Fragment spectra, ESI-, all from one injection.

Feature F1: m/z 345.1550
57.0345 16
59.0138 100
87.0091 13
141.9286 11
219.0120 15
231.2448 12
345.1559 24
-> The ion is C16H25O8-. Confidence 0.97. Observed at 15.9 min. CE 30.
Assigned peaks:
  57.0345 C3H5O-
  59.0138 C2H3O2-
  87.0091 C3H3O3-
  345.1559 C16H25O8- precursor

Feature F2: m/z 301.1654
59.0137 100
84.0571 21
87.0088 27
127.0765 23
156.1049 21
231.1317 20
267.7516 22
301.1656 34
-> The ion is C15H25O6-. Confidence 0.98. Observed at 15.9 min. CE 30.
Assigned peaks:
  59.0137 C2H3O2-
  87.0088 C3H3O3-
  127.0765 C7H11O2- (C8H14O4 lost)
  301.1656 C15H25O6- precursor

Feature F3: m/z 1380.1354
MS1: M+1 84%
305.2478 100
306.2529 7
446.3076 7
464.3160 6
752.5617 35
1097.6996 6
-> Unknown. Observed at 15.9 min. CE 30.

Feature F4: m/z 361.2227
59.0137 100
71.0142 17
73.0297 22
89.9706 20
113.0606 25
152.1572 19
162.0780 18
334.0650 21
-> The ion is C18H33O7-. Confidence 0.99. Observed at 16.0 min. CE 30.
Assigned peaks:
  59.0137 C2H3O2-
  71.0142 C3H3O2-
  73.0297 C3H5O2-
  113.0606 C6H9O2-

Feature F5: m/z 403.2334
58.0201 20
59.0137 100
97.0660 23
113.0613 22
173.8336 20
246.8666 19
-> The ion is C20H35O8-. Confidence 0.98. Observed at 16.0 min. CE 30.
Assigned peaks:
  59.0137 C2H3O2-
  97.0660 C6H9O-
  113.0613 C6H9O2-

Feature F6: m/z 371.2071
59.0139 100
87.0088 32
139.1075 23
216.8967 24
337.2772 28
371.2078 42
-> The ion is C19H31O7-. Confidence 0.90. Observed at 16.0 min. CE 30.
Assigned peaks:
  59.0139 C2H3O2-
  87.0088 C3H3O3-
  371.2078 C19H31O7- precursor

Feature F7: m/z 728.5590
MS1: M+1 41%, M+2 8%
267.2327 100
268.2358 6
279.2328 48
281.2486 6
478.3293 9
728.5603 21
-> Likely formula C41H80NO7P ([M-H]-, ion C41H79NO7P-). Class: Glycerophospholipids. Confidence 0.99. Observed at 16.0 min. CE 30.
Assigned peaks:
  267.2327 C17H31O2-
  279.2328 C18H31O2-
  281.2486 C18H33O2-
  478.3293 C24H49NO6P-
  728.5603 C41H79NO7P- precursor

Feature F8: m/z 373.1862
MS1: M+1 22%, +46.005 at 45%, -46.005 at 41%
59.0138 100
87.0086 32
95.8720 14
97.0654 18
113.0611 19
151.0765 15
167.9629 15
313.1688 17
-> The ion is C18H29O8-. Confidence 0.98. Observed at 16.0 min. CE 30.
Assigned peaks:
  59.0138 C2H3O2-
  87.0086 C3H3O3-
  97.0654 C6H9O-
  113.0611 C6H9O2-
  151.0765 C9H11O2-

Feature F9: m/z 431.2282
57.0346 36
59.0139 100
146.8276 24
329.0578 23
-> The ion is C21H35O9-. Confidence 0.90. Observed at 16.0 min. CE 30.
Assigned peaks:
  57.0346 C3H5O-
  59.0139 C2H3O2-

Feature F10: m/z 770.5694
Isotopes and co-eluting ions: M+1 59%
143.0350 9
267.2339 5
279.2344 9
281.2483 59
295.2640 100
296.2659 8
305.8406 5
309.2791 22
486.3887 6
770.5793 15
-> Likely formula C43H82NO8P ([M-H]-, ion C43H81NO8P-). Confidence 0.99. Observed at 16.0 min. CE 30.
Assigned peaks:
  143.0350 C6H7O4-
  281.2483 C18H33O2-
  295.2640 C19H35O2-
  309.2791 C20H37O2-
  770.5793 C43H81NO8P- precursor

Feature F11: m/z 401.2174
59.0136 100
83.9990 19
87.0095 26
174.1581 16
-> The ion is C20H33O8-. Confidence 1.00. Observed at 16.0 min. CE 30.
Assigned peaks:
  59.0136 C2H3O2-
  87.0095 C3H3O3-

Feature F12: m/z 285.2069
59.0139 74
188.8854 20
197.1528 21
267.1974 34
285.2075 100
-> The ion is C16H29O4-. Confidence 0.99. Observed at 16.0 min. CE 30.
Assigned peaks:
  59.0139 C2H3O2-
  267.1974 C16H27O3- (H2O lost)
  285.2075 C16H29O4- precursor

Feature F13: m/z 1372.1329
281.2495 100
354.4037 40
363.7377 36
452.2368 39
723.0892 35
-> No annotation. Observed at 16.0 min. CE 30.

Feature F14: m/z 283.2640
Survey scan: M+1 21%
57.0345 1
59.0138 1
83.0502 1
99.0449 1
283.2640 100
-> The ion is C18H35O2-. May be an in-source fragment. Confidence 0.99. Observed at 16.0 min. CE 30.
Assigned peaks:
  57.0345 C3H5O-
  59.0138 C2H3O2-
  83.0502 C5H7O-
  99.0449 C5H7O2- (C13H28 lost)
  283.2640 C18H35O2- precursor

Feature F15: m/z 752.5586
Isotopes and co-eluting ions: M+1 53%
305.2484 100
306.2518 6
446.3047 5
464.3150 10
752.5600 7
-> The ion is C43H79NO7P-. Class: Glycerophospholipids. Confidence 1.00. Observed at 16.0 min. CE 30.
Assigned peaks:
  305.2484 C20H33O2-
  446.3047 C23H45NO5P-
  464.3150 C23H47NO6P-
  752.5600 C43H79NO7P- precursor

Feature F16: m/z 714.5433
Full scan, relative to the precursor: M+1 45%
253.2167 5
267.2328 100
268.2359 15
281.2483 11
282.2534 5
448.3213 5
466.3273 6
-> Likely formula C40H78NO7P ([M-H]-, ion C40H77NO7P-). Class: Glycerophospholipids. Confidence 0.95. Observed at 16.0 min. CE 30.
Assigned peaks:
  253.2167 C16H29O2-
  267.2328 C17H31O2-
  281.2483 C18H33O2-

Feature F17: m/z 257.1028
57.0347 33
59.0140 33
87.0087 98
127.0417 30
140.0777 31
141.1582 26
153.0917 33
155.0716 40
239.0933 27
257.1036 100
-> The ion is C12H17O6-. Confidence 0.99. Observed at 16.0 min. CE 30.
Assigned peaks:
  57.0347 C3H5O-
  59.0140 C2H3O2- (C10H14O4 lost)
  87.0087 C3H3O3- (C9H14O3 lost)
  153.0917 C9H13O2- (C3H4O4 lost)
  155.0716 C8H11O3- (C4H6O3 lost)
  239.0933 C12H15O5- (H2O lost)
  257.1036 C12H17O6- precursor

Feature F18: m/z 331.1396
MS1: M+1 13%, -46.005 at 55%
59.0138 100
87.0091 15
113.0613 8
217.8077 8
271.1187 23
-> The ion is C15H23O8-. Confidence 0.99. Observed at 16.0 min. CE 30.
Assigned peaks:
  59.0138 C2H3O2-
  87.0091 C3H3O3-
  113.0613 C6H9O2-
  271.1187 C13H19O6- (C2H4O2 lost)

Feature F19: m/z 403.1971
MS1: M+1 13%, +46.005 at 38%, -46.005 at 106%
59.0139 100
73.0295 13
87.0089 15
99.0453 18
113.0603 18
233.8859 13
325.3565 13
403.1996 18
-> Tentative composition C19H31O9-. Confidence 0.88. Observed at 16.0 min. CE 30.
Assigned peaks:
  59.0139 C2H3O2-
  73.0295 C3H5O2-
  87.0089 C3H3O3-
  99.0453 C5H7O2-
  113.0603 C6H9O2-
  403.1996 C19H31O9- precursor

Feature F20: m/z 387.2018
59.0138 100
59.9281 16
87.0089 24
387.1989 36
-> The ion is C19H31O8-. Confidence 0.94. Observed at 16.0 min. CE 30.
Assigned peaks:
  59.0138 C2H3O2-
  87.0089 C3H3O3-
  387.1989 C19H31O8- precursor

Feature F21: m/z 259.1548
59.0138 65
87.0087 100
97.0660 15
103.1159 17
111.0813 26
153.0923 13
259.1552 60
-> The ion is C13H23O5-. Confidence 1.00. Observed at 16.0 min. CE 30.
Assigned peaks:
  59.0138 C2H3O2-
  87.0087 C3H3O3- (C10H20O2 lost)
  97.0660 C6H9O- (C7H14O4 lost)
  111.0813 C7H11O- (C6H12O4 lost)
  153.0923 C9H13O2- (C4H10O3 lost)
  259.1552 C13H23O5- precursor

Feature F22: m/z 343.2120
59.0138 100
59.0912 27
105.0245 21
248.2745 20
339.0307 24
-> The ion is C18H31O6-. Confidence 0.94. Observed at 16.0 min. CE 30.
Assigned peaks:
  59.0138 C2H3O2-

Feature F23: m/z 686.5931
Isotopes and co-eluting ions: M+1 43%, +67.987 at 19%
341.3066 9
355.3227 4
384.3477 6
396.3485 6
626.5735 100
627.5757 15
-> The ion is C40H80NO7-. Class: Sphingolipids. Confidence 1.00. Observed at 16.0 min. CE 30.
Assigned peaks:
  341.3066 C21H41O3-
  384.3477 C23H46NO3-
  396.3485 C24H46NO3-
  626.5735 C38H76NO5- (C2H4O2 lost)

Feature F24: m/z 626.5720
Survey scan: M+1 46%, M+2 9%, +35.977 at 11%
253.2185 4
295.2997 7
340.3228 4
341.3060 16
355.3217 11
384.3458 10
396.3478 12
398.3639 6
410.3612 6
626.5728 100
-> The ion is C38H76NO5-. Confidence 1.00. Observed at 16.0 min. CE 30.
Assigned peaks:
  295.2997 C20H39O-
  340.3228 C21H42NO2-
  341.3060 C21H41O3-
  355.3217 C22H43O3-
  396.3478 C24H46NO3-
  398.3639 C24H48NO3-
  626.5728 C38H76NO5- precursor

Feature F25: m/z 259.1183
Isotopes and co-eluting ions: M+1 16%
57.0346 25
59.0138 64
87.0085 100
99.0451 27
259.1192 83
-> The ion is C12H19O6-. Confidence 0.99. Observed at 16.0 min. CE 30.
Assigned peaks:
  57.0346 C3H5O-
  59.0138 C2H3O2-
  87.0085 C3H3O3- (C9H16O3 lost)
  99.0451 C5H7O2- (C7H12O4 lost)
  259.1192 C12H19O6- precursor

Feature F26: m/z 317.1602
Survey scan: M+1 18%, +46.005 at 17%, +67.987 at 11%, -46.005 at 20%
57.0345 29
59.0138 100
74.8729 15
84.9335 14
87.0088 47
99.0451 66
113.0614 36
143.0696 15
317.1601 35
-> The ion is C15H25O7-. Confidence 0.92. Observed at 16.0 min. CE 30.
Assigned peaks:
  57.0345 C3H5O-
  59.0138 C2H3O2-
  87.0088 C3H3O3-
  99.0451 C5H7O2-
  113.0614 C6H9O2-
  317.1601 C15H25O7- precursor

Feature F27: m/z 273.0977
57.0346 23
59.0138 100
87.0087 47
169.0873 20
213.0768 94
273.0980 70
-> The ion is C12H17O7-. Confidence 0.99. Observed at 16.0 min. CE 30.
Assigned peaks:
  57.0346 C3H5O-
  59.0138 C2H3O2-
  87.0087 C3H3O3- (C9H14O4 lost)
  169.0873 C9H13O3- (C3H4O4 lost)
  213.0768 C10H13O5- (C2H4O2 lost)
  273.0980 C12H17O7- precursor

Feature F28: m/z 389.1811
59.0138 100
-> The ion is C18H29O9-. Confidence 0.98. Observed at 16.0 min. CE 30.
Assigned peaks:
  59.0138 C2H3O2-

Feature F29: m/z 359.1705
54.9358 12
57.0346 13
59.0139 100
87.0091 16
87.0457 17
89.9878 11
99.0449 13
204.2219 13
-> The ion is C17H27O8-. Confidence 0.99. Observed at 16.0 min. CE 30.
Assigned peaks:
  57.0346 C3H5O-
  59.0139 C2H3O2-
  87.0091 C3H3O3-
  87.0457 C4H7O2-
  99.0449 C5H7O2-

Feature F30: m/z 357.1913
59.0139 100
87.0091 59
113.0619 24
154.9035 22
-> The ion is C18H29O7-. Confidence 0.97. Observed at 16.0 min. CE 30.
Assigned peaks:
  59.0139 C2H3O2-
  87.0091 C3H3O3-

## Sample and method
Organism or sample type: Caenorhabditis elegans
Mass spectrometer: Thermo Orbitrap ID-X Tribrid
Sample: material: whole worms (day 1 adults); medium: NGM plates with OP50, 51 mM NaCl; genotype: wild type; time: day 1 adult; method: negative mode lipidomics, C18; chromatography: Reversed phase; Thermo Accucore Vanquish C18+ UHPLC (100 x 2.1mm, 1.5um)
Title: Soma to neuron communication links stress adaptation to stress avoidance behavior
